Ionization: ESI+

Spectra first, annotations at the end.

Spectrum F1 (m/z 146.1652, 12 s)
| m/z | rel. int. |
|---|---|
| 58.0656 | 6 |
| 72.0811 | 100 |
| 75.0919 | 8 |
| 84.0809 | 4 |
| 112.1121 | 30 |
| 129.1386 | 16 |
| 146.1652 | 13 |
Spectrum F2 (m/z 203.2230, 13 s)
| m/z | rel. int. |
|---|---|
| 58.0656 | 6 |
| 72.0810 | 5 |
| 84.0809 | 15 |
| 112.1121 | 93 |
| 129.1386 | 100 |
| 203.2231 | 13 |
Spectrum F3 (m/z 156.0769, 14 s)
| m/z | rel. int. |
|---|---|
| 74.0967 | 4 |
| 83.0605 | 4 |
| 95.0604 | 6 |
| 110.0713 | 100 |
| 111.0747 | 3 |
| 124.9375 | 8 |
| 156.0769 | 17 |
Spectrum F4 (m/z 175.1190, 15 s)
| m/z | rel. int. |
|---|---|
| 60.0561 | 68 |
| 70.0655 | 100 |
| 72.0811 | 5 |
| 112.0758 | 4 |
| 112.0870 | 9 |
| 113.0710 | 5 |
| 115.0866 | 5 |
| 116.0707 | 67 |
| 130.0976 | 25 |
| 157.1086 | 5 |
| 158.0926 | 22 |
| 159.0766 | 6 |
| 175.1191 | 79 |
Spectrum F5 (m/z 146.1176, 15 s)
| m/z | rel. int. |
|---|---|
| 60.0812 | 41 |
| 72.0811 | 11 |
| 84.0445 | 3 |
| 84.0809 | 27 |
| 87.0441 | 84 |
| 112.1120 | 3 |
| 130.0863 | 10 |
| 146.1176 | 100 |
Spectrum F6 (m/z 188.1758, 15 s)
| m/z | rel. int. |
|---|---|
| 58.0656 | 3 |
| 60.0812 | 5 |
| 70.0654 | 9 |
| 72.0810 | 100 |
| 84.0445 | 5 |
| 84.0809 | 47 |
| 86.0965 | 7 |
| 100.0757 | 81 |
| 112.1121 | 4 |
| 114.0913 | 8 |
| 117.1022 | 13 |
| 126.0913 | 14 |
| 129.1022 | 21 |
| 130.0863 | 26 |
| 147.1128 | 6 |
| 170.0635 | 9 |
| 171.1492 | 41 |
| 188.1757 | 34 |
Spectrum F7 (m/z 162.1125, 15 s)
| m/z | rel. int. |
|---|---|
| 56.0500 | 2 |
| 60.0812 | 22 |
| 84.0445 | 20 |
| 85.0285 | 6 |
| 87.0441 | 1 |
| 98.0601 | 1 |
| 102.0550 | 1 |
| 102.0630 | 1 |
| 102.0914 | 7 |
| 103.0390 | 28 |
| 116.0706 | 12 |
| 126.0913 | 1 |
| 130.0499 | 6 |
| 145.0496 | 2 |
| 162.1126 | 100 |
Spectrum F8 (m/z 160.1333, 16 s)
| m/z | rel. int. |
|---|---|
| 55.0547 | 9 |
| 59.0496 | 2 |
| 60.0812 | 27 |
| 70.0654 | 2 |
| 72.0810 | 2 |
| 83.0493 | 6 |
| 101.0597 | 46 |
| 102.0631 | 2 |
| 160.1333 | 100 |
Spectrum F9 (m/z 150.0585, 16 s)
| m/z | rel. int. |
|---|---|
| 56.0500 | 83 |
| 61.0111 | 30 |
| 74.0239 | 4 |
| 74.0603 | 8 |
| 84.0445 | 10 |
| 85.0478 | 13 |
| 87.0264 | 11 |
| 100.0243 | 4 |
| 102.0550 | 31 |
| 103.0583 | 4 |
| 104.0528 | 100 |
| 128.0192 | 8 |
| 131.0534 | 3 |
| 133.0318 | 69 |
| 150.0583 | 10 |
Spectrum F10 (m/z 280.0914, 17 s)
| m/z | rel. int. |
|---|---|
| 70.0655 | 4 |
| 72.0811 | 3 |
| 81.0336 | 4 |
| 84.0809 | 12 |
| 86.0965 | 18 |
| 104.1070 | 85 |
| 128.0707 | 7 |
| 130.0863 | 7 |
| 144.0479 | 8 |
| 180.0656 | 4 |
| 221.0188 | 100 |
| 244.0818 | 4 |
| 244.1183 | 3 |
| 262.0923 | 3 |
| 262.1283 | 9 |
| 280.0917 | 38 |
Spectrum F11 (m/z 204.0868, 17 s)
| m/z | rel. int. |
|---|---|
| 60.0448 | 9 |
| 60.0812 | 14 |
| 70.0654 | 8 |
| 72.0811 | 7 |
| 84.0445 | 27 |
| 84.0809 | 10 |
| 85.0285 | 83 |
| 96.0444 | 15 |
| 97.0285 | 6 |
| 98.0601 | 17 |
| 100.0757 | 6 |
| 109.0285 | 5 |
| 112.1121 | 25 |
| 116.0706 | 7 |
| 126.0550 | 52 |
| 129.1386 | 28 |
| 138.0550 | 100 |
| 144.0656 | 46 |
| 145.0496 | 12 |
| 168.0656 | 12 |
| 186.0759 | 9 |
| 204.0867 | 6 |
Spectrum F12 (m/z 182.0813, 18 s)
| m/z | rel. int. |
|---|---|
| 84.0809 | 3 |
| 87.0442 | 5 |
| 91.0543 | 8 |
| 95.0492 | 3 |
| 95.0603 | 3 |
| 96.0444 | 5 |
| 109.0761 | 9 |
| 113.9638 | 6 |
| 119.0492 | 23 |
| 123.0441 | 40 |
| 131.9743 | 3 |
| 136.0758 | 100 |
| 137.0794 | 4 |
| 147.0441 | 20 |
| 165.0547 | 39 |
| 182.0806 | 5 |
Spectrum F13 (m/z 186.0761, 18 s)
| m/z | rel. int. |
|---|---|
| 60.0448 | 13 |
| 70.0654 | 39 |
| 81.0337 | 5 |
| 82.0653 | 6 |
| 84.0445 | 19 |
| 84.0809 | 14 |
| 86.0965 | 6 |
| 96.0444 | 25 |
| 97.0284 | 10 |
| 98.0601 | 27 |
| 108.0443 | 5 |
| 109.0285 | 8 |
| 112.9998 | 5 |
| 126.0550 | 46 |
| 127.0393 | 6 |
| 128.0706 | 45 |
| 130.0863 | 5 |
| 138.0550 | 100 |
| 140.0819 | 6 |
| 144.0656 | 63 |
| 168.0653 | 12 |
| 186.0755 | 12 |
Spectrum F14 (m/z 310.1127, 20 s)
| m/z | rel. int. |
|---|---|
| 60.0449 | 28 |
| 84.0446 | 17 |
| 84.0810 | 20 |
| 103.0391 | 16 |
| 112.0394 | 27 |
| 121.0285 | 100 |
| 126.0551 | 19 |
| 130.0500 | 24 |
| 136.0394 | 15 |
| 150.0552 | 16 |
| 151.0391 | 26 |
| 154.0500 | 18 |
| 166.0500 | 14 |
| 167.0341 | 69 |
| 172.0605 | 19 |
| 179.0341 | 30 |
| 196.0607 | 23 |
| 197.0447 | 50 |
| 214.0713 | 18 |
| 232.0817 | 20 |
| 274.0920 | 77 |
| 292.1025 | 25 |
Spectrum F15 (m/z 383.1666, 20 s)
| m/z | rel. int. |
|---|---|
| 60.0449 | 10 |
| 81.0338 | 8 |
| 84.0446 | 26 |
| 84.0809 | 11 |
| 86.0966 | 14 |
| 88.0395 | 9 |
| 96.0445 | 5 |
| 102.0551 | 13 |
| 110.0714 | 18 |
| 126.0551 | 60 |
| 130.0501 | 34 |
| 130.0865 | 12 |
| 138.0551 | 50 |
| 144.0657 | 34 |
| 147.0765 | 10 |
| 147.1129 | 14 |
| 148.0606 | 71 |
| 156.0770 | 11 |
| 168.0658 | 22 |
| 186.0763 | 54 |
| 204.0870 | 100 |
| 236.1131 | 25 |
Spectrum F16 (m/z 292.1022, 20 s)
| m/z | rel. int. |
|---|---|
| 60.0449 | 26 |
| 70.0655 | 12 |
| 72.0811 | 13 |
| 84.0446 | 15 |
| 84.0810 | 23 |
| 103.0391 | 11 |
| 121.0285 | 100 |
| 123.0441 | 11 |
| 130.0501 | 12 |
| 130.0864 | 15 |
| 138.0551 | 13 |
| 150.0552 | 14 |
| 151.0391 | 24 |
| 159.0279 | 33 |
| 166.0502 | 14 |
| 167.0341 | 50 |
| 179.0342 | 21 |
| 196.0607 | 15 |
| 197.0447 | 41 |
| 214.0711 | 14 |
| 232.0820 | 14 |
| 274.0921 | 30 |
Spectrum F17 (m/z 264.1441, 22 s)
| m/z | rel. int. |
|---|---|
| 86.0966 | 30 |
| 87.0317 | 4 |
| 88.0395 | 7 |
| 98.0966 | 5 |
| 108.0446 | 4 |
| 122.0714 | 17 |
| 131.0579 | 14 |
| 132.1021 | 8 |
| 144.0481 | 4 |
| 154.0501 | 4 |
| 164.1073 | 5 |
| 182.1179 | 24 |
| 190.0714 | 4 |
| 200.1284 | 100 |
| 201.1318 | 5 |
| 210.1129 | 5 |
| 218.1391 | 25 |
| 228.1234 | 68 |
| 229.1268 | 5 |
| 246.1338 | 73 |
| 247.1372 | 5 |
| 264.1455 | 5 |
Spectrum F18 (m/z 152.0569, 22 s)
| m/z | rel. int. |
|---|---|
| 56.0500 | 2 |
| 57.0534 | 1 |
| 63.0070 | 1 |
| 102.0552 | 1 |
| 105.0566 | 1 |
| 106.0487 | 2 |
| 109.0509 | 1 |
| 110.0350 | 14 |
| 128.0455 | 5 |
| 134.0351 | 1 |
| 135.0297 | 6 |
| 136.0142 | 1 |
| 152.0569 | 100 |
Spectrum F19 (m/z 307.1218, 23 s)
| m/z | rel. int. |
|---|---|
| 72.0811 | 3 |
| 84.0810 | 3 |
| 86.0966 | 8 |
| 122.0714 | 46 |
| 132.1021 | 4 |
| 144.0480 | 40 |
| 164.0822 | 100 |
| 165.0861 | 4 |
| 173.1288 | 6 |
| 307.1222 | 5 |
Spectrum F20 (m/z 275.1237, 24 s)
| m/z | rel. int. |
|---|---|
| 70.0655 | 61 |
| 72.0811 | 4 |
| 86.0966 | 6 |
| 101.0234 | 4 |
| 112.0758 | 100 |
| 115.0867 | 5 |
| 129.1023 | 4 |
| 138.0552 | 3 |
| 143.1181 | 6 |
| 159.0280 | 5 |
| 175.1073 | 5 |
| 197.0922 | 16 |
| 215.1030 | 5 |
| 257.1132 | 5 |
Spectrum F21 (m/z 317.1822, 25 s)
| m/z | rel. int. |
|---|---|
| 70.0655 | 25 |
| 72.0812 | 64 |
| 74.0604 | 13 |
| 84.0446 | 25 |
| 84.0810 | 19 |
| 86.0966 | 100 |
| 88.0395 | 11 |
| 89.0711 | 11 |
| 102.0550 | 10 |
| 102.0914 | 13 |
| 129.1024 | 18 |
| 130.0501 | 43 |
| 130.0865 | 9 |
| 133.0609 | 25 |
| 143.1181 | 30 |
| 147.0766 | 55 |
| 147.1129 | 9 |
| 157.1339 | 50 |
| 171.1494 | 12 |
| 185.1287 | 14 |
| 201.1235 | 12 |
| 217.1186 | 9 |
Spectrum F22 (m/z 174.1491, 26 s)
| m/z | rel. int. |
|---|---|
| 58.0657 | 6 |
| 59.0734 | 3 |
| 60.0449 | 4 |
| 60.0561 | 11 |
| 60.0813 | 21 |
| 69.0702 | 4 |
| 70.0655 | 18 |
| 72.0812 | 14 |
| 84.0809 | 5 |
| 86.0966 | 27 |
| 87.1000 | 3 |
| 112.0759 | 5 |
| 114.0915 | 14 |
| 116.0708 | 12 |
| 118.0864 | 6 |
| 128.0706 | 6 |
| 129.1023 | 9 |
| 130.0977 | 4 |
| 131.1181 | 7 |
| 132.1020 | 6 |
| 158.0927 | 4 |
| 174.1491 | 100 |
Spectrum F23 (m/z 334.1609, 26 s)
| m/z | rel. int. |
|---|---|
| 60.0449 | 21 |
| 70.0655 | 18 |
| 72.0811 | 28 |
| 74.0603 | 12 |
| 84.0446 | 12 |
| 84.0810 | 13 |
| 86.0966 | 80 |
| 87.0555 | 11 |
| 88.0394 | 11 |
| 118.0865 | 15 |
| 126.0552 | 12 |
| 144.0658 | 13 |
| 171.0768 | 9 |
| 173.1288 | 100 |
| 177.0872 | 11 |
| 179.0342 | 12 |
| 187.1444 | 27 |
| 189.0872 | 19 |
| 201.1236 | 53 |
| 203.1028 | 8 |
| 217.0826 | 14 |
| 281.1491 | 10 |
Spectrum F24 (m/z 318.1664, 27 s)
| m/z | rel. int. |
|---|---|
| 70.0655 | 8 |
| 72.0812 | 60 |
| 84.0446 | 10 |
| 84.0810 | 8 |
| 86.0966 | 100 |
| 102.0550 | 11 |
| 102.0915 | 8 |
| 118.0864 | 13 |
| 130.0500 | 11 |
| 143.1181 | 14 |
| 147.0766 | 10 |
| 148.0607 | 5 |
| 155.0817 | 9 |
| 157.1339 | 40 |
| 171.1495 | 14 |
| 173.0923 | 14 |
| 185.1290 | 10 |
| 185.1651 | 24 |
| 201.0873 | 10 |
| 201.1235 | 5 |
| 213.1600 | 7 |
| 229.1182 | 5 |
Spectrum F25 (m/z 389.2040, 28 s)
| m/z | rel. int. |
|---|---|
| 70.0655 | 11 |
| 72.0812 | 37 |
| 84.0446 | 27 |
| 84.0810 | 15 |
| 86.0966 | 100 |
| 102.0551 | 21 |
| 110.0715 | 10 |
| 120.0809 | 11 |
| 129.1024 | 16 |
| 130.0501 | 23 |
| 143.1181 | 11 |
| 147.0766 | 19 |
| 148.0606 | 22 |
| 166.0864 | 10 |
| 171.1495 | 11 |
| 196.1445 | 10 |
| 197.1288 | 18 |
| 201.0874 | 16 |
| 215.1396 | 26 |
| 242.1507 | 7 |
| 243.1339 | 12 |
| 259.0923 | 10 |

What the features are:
F1 (146.1652): Neutral formula C7H19N3 ([M+H]+); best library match spermidine, SMILES NCCCCNCCCN.
Annotated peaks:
  146.1652 C7H20N3+ precursor
  129.1386 C7H17N2+ (loss of NH3)
  75.0919 C3H11N2+ (loss of C4H9N)
  72.0811 C4H10N+ (loss of C3H10N2)
  58.0656 C3H8N+ (loss of C4H12N2)
F2 (203.2230): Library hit: Spermine; C10H26N4; [M+H]+; C(CCN)NCCCCNCCCN.
Annotated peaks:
  203.2231 C10H27N4+ precursor
  129.1386 C7H17N2+ (loss of C3H10N2)
  84.0809 C5H10N+
  72.0810 C4H10N+
  58.0656 C3H8N+
F3 (156.0769): Best structure, with high confidence: histidine, NC(Cc1c[nH]cn1)C(=O)O (C6H9N3O2, [M+H]+). Likely class: Carboxylic acids and derivatives.
Annotated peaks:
  156.0769 C6H10N3O2+ precursor
  110.0713 C5H8N3+ histidine immonium
  95.0604 C5H7N2+ (loss of CH3NO2)
Structure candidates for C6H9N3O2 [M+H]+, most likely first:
  histidine, NC(Cc1c[nH]cn1)C(=O)O, p=0.91
  something else, p=0.09
F4 (175.1190): [M+H]+, C6H14N4O2, N=C(N)NCCCC(N)C(=O)O, Arginine [level 2].
Annotated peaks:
  175.1191 C6H15N4O2+ precursor
  158.0926 C6H12N3O2+ (loss of NH3)
  157.1086 C6H13N4O+ (loss of H2O)
  130.0976 C5H12N3O+ (loss of CH3NO)
  116.0707 C5H10NO2+ (loss of CH5N3)
  115.0866 C5H11N2O+ (loss of CH4N2O)
  113.0710 C5H9N2O+ (loss of CH6N2O)
  112.0870 C5H10N3+ (loss of CH5NO2)
  72.0811 C4H10N+
  70.0655 C4H8N+
F5 (146.1176): The ion is C7H16NO2+. (p = 1.00).
Annotated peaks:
  146.1176 C7H16NO2+ precursor
  130.0863 C6H12NO2+ (loss of CH4)
  87.0441 C4H7O2+ (loss of C3H9N)
  84.0809 C5H10N+ (loss of C2H6O2)
  72.0811 C4H10N+ (loss of C3H6O2)
  60.0812 C3H10N+ (loss of C4H6O2)
F6 (188.1758): C9H21N3O, seen as [M+H]+. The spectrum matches N1-Acetylspermidine, CC(=O)NCCCNCCCCN (MSI level 2).
Annotated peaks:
  188.1757 C9H22N3O+ precursor
  171.1492 C9H19N2O+ (loss of NH3)
  129.1022 C6H13N2O+ (loss of C3H9N)
  117.1022 C5H13N2O+ (loss of C4H9N)
  114.0913 C6H12NO+ (loss of C3H10N2)
  112.1121 C7H14N+ (loss of C2H8N2O)
  100.0757 C5H10NO+ (loss of C4H12N2)
  86.0965 C5H12N+
  84.0809 C5H10N+
  84.0445 C4H6NO+
  72.0810 C4H10N+
  70.0654 C4H8N+
  60.0812 C3H10N+
  58.0656 C3H8N+
F7 (162.1125): The ion is C7H16NO3+.
Annotated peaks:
  162.1126 C7H16NO3+ precursor
  116.0706 C5H10NO2+ (loss of C2H6O)
  103.0390 C4H7O3+ (loss of C3H9N)
  102.0914 C5H12NO+ (loss of C2H4O2)
  102.0550 C4H8NO2+ (loss of C3H8O)
  98.0601 C5H8NO+ (loss of C2H8O2)
  85.0285 C4H5O2+ (loss of C3H11NO)
  84.0445 C4H6NO+ (loss of C3H10O2)
  60.0812 C3H10N+
  56.0500 C3H6N+
F8 (160.1333): The ion is C8H18NO2+.
Annotated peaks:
  160.1333 C8H18NO2+ precursor
  101.0597 C5H9O2+ (loss of C3H9N)
  83.0493 C5H7O+ (loss of C3H11NO)
  60.0812 C3H10N+
  55.0547 C4H7+
F9 (150.0585): Neutral formula C5H11NO2S ([M+H]+); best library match Methionine, SMILES CSCCC(N)C(=O)O. (Carboxylic acids and derivatives).
Annotated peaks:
  150.0583 C5H12NO2S+ precursor
  133.0318 C5H9O2S+ (loss of NH3)
  104.0528 C4H10NS+ (loss of CH2O2)
  102.0550 C4H8NO2+ (loss of CH4S)
  87.0264 C4H7S+ (loss of CH5NO2)
  84.0445 C4H6NO+ (loss of CH6OS)
  74.0603 C3H8NO+ (loss of C2H4OS)
  74.0239 C2H4NO2+ (loss of C3H8S)
  61.0111 C2H5S+ (loss of C3H7NO2)
  56.0500 C3H6N+ (loss of C2H6O2S)
F10 (280.0914): Best structure, with high confidence: Glycero-3-phosphocholine, C[N+](C)(C)CCOP(=O)([O-])OCC(O)CO (C8H20NO6P, [M+Na]+). Likely class: Glycerophospholipids.
Annotated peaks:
  280.0917 C8H20NNaO6P+ precursor
  221.0188 C5H11NaO6P+ (loss of C3H9N)
  130.0863 C6H12NO2+
  128.0707 C6H10NO2+
  104.1070 C5H14NO+ choline
  86.0965 C5H12N+
  84.0809 C5H10N+
  81.0336 C5H5O+
Structure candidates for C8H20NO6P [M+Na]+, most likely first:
  Glycero-3-phosphocholine, C[N+](C)(C)CCOP(=O)([O-])OCC(O)CO, p=0.94
  something else, p=0.06
F11 (204.0868): The ion is C8H14NO5+. May be an in-source fragment. (p = 1.00).
Annotated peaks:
  204.0867 C8H14NO5+ precursor
  186.0759 C8H12NO4+ (loss of H2O)
  168.0656 C8H10NO3+ (loss of 2 H2O)
  145.0496 C6H9O4+ (loss of C2H5NO)
  144.0656 C6H10NO3+ (loss of C2H4O2)
  138.0550 C7H8NO2+ (loss of CH6O3)
  126.0550 C6H8NO2+ (loss of C2H6O3)
  116.0706 C5H10NO2+ (loss of C3H4O3)
  109.0285 C6H5O2+ (loss of C2H9NO3)
  100.0757 C5H10NO+
  98.0601 C5H8NO+
  97.0285 C5H5O2+
  96.0444 C5H6NO+
  85.0285 C4H5O2+
  84.0809 C5H10N+
  84.0445 C4H6NO+
  72.0811 C4H10N+
  70.0654 C4H8N+
  60.0812 C3H10N+
  60.0448 C2H6NO+
F12 (182.0813): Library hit: Tyrosine; C9H11NO3; [M+H]+; c1cc(CC(N)C(=O)O)ccc1O.
Annotated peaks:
  182.0806 C9H12NO3+ precursor
  165.0547 C9H9O3+ (loss of NH3)
  147.0441 C9H7O2+ (loss of H2O + NH3)
  136.0758 C8H10NO+ (loss of CH2O2)
  123.0441 C7H7O2+ (loss of C2H5NO)
  119.0492 C8H7O+ (loss of CH5NO2)
  95.0492 C6H7O+ (loss of C3H5NO2)
  91.0543 C7H7+ (loss of C2H5NO3)
F13 (186.0761): The ion is C8H12NO4+. May be an in-source fragment.
Annotated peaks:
  186.0755 C8H12NO4+ precursor
  168.0653 C8H10NO3+ (loss of H2O)
  144.0656 C6H10NO3+ (loss of C2H2O)
  138.0550 C7H8NO2+ (loss of CH4O2)
  130.0863 C6H12NO2+ (loss of C2O2)
  128.0706 C6H10NO2+ (loss of C2H2O2)
  127.0393 C6H7O3+ (loss of C2H5NO)
  126.0550 C6H8NO2+ (loss of C2H4O2)
  109.0285 C6H5O2+ (loss of C2H7NO2)
  108.0443 C6H6NO+ (loss of C2H6O3)
  98.0601 C5H8NO+ (loss of C3H4O3)
  97.0284 C5H5O2+ (loss of C3H7NO2)
  96.0444 C5H6NO+ (loss of C3H6O3)
  86.0965 C5H12N+ (loss of C3O4)
  84.0809 C5H10N+
  84.0445 C4H6NO+
  82.0653 C5H8N+
  81.0337 C5H5O+
  70.0654 C4H8N+
  60.0448 C2H6NO+
F14 (310.1127): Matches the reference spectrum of N-acetylneuraminate. Formula C11H19NO9, ion [M+H]+, structure CC(=O)NC1C(O)CC(O)(C(=O)O)OC1C(O)C(O)CO. The isomer Aceneuramic acid (CC(=O)NC(C(O)CC(=O)C(=O)O)C(O)C(O)C(O)CO) fits about as well. Class: Organic oxygen compounds > Organooxygen compounds.
Annotated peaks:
  292.1025 C11H18NO8+ (loss of H2O)
  274.0920 C11H16NO7+ (loss of 2 H2O)
  232.0817 C9H14NO6+ (loss of C2H6O3)
  214.0713 C9H12NO5+ (loss of C2H8O4)
  197.0447 C9H9O5+
  196.0607 C9H10NO4+
  179.0341 C9H7O4+
  172.0605 C7H10NO4+
  167.0341 C8H7O4+
  166.0500 C8H8NO3+
  154.0500 C7H8NO3+
  151.0391 C8H7O3+
  150.0552 C8H8NO2+
  136.0394 C7H6NO2+
  130.0500 C5H8NO3+
  126.0551 C6H8NO2+
  121.0285 C7H5O2+
  112.0394 C5H6NO2+
  103.0391 C4H7O3+
  84.0446 C4H6NO+
  60.0449 C2H6NO+
F15 (383.1666): Formula only (level 4): C14H26N2O10, [M+H]+.
Annotated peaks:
  236.1131 C9H18NO6+
  204.0870 C8H14NO5+
  186.0763 C8H12NO4+
  168.0658 C8H10NO3+
  148.0606 C5H10NO4+
  147.1129 C6H15N2O2+
  147.0765 C5H11N2O3+
  144.0657 C6H10NO3+
  138.0551 C7H8NO2+
  130.0865 C6H12NO2+
  130.0501 C5H8NO3+
  126.0551 C6H8NO2+
  102.0551 C4H8NO2+
  96.0445 C5H6NO+
  88.0395 C3H6NO2+
  86.0966 C5H12N+
  84.0809 C5H10N+
  84.0446 C4H6NO+
  81.0338 C5H5O+
  60.0449 C2H6NO+
F16 (292.1022): The ion is C11H18NO8+. Likely class: Organooxygen compounds. May be an in-source fragment of F14.
Annotated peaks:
  274.0921 C11H16NO7+ (loss of H2O)
  232.0820 C9H14NO6+ (loss of C2H4O2)
  214.0711 C9H12NO5+ (loss of C2H6O3)
  197.0447 C9H9O5+ (loss of C2H9NO3)
  196.0607 C9H10NO4+ (loss of C2H8O4)
  179.0342 C9H7O4+
  167.0341 C8H7O4+
  166.0502 C8H8NO3+
  159.0279 C6H7O5+
  151.0391 C8H7O3+
  150.0552 C8H8NO2+
  138.0551 C7H8NO2+
  130.0864 C6H12NO2+
  130.0501 C5H8NO3+
  123.0441 C7H7O2+
  121.0285 C7H5O2+
  103.0391 C4H7O3+
  84.0810 C5H10N+
  84.0446 C4H6NO+
  72.0811 C4H10N+
  70.0655 C4H8N+
  60.0449 C2H6NO+
F17 (264.1441): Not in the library, but it fragments like a known compound (CC(C)CC(NC(C=O)C(O)C(O)C(O)CO)C(=O)O) offset by -30.0106 = -CH2O. (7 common, 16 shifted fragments) Likely C11H21NO6, observed as [M+H]+. The scaffold is a hypothesis.
Annotated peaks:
  264.1455 C11H22NO6+ precursor
  246.1338 C11H20NO5+ (loss of H2O)
  228.1234 C11H18NO4+ (loss of 2 H2O)
  218.1391 C10H20NO4+ (loss of CH2O2)
  210.1129 C11H16NO3+ (loss of 3 H2O)
  200.1284 C10H18NO3+ (loss of CH2O2 + H2O)
  190.0714 C7H12NO5+ (loss of C4H10O)
  182.1179 C10H16NO2+ (loss of CH6O4)
  164.1073 C10H14NO+
  132.1021 C6H14NO2+
  98.0966 C6H12N+
  88.0395 C3H6NO2+
  86.0966 C5H12N+
F18 (152.0569): The ion is C5H6N5O+. Likely class: Imidazopyrimidines. (p = 1.00).
Annotated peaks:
  152.0569 C5H6N5O+ precursor
  135.0297 C5H3N4O+ (loss of NH3)
  110.0350 C4H4N3O+ (loss of CH2N2)
  109.0509 C4H5N4+ (loss of HNCO)
  56.0500 C3H6N+ (loss of C2N4O)
F19 (307.1218): C14H19N4O2S+; most likely C14H19N4O2S as [M]+. No structure assigned.
Annotated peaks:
  307.1222 C14H19N4O2S+ precursor
  164.0822 C8H10N3O+
  144.0480 C6H10NOS+
  132.1021 C6H14NO2+
  122.0714 C6H8N3+
  86.0966 C5H12N+
Structure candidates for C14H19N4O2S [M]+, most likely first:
  CC(=O)Nc1nc(C)ncc1C[n+]1csc(CCO)c1C (in silico), p=0.20
  CC(=O)OCCc1sc[n+](Cc2cnc(C)nc2N)c1C, p=0.09
  CC(=O)Nc1ccc(C[n+]2csc(CCO)c2C)c(N)n1, p=0.03
  something else, p=0.68
F20 (275.1237): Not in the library, but it fragments like 2,5-Bis(acetylamino)pentanoic acid (CC(=O)NCCCC(NC(C)=O)C(=O)O) offset by +58.0055 = +C2H2O2. 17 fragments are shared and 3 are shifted. That gives C11H18N2O6 ([M+H]+). The formula is firmer than the structure.
Annotated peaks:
  257.1132 C11H17N2O5+ (loss of H2O)
  215.1030 C9H15N2O4+ (loss of C2H4O2)
  197.0922 C9H13N2O3+ (loss of C2H6O3)
  175.1073 C7H15N2O3+
  143.1181 C7H15N2O+
  129.1023 C6H13N2O+
  115.0867 C5H11N2O+
  112.0758 C6H10NO+
  86.0966 C5H12N+
  72.0811 C4H10N+
  70.0655 C4H8N+
F21 (317.1822): C13H25N4O5+; most likely C13H24N4O5 as [M+H]+. No structure assigned. (p = 0.98).
Annotated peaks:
  217.1186 C9H17N2O4+
  201.1235 C9H17N2O3+
  185.1287 C9H17N2O2+
  171.1494 C9H19N2O+
  157.1339 C8H17N2O+
  147.1129 C6H15N2O2+
  147.0766 C5H11N2O3+
  143.1181 C7H15N2O+
  133.0609 C4H9N2O3+
  130.0865 C6H12NO2+
  130.0501 C5H8NO3+
  129.1024 C6H13N2O+
  102.0914 C5H12NO+
  102.0550 C4H8NO2+
  89.0711 C3H9N2O+
  88.0395 C3H6NO2+
  86.0966 C5H12N+
  84.0810 C5H10N+
  84.0446 C4H6NO+
  74.0604 C3H8NO+
  72.0812 C4H10N+
  70.0655 C4H8N+
F22 (174.1491): The ion is C9H20NO2+.
Annotated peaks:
  174.1491 C9H20NO2+ precursor
  132.1020 C6H14NO2+ (loss of C3H6)
  118.0864 C5H12NO2+ (loss of C4H8)
  116.0708 C5H10NO2+ (loss of C4H10)
  114.0915 C6H12NO+ (loss of C3H8O)
  112.0759 C6H10NO+ (loss of C3H10O)
  86.0966 C5H12N+ (loss of C4H8O2)
  84.0809 C5H10N+ (loss of C4H10O2)
  72.0812 C4H10N+
  70.0655 C4H8N+
  69.0702 C5H9+
  60.0813 C3H10N+
  60.0449 C2H6NO+
  58.0657 C3H8N+
F23 (334.1609): C13H24N3O7+; most likely C13H23N3O7 as [M+H]+. No structure assigned.
Annotated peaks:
  217.0826 C8H13N2O5+
  203.1028 C8H15N2O4+
  201.1236 C9H17N2O3+
  189.0872 C7H13N2O4+
  187.1444 C9H19N2O2+
  179.0342 C9H7O4+
  177.0872 C6H13N2O4+
  173.1288 C8H17N2O2+
  171.0768 C7H11N2O3+
  144.0658 C6H10NO3+
  126.0552 C6H8NO2+
  118.0865 C5H12NO2+
  88.0394 C3H6NO2+
  87.0555 C3H7N2O+
  86.0966 C5H12N+
  84.0810 C5H10N+
  84.0446 C4H6NO+
  74.0603 C3H8NO+
  72.0811 C4H10N+
  70.0655 C4H8N+
  60.0449 C2H6NO+
F24 (318.1664): C13H24N3O6+; most likely C13H23N3O6 as [M+H]+. No structure assigned.
Annotated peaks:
  229.1182 C10H17N2O4+ (loss of C3H7NO2)
  213.1600 C11H21N2O2+
  201.1235 C9H17N2O3+
  201.0873 C8H13N2O4+
  185.1651 C10H21N2O+
  185.1290 C9H17N2O2+
  173.0923 C7H13N2O3+
  171.1495 C9H19N2O+
  157.1339 C8H17N2O+
  155.0817 C7H11N2O2+
  148.0607 C5H10NO4+
  147.0766 C5H11N2O3+
  143.1181 C7H15N2O+
  130.0500 C5H8NO3+
  118.0864 C5H12NO2+
  102.0915 C5H12NO+
  102.0550 C4H8NO2+
  86.0966 C5H12N+
  84.0810 C5H10N+
  84.0446 C4H6NO+
  72.0812 C4H10N+
  70.0655 C4H8N+
Structure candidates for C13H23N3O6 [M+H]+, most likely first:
  Ala-Val-Glu, CC(N)C(=O)NC(C(=O)NC(CCC(=O)O)C(=O)O)C(C)C, p=0.09
  Val-Ala-Glu, CC(NC(=O)C(N)C(C)C)C(=O)NC(CCC(=O)O)C(=O)O, p=0.07
  Gly-Ile-Glu, CCC(C)C(NC(=O)CN)C(=O)NC(CCC(=O)O)C(=O)O, p=0.03
  something else, p=0.81
F25 (389.2040): C16H29N4O7+; most likely C16H28N4O7 as [M+H]+. No structure assigned. Likely class: Polypeptides.
Annotated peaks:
  259.0923 C10H15N2O6+
  243.1339 C11H19N2O4+
  242.1507 C11H20N3O3+
  215.1396 C10H19N2O3+
  201.0874 C8H13N2O4+
  197.1288 C10H17N2O2+
  196.1445 C10H18N3O+
  171.1495 C9H19N2O+
  166.0864 C9H12NO2+
  148.0606 C5H10NO4+
  147.0766 C5H11N2O3+
  143.1181 C7H15N2O+
  130.0501 C5H8NO3+
  129.1024 C6H13N2O+
  120.0809 C8H10N+
  110.0715 C5H8N3+
  102.0551 C4H8NO2+
  86.0966 C5H12N+
  84.0810 C5H10N+
  84.0446 C4H6NO+
  72.0812 C4H10N+
  70.0655 C4H8N+
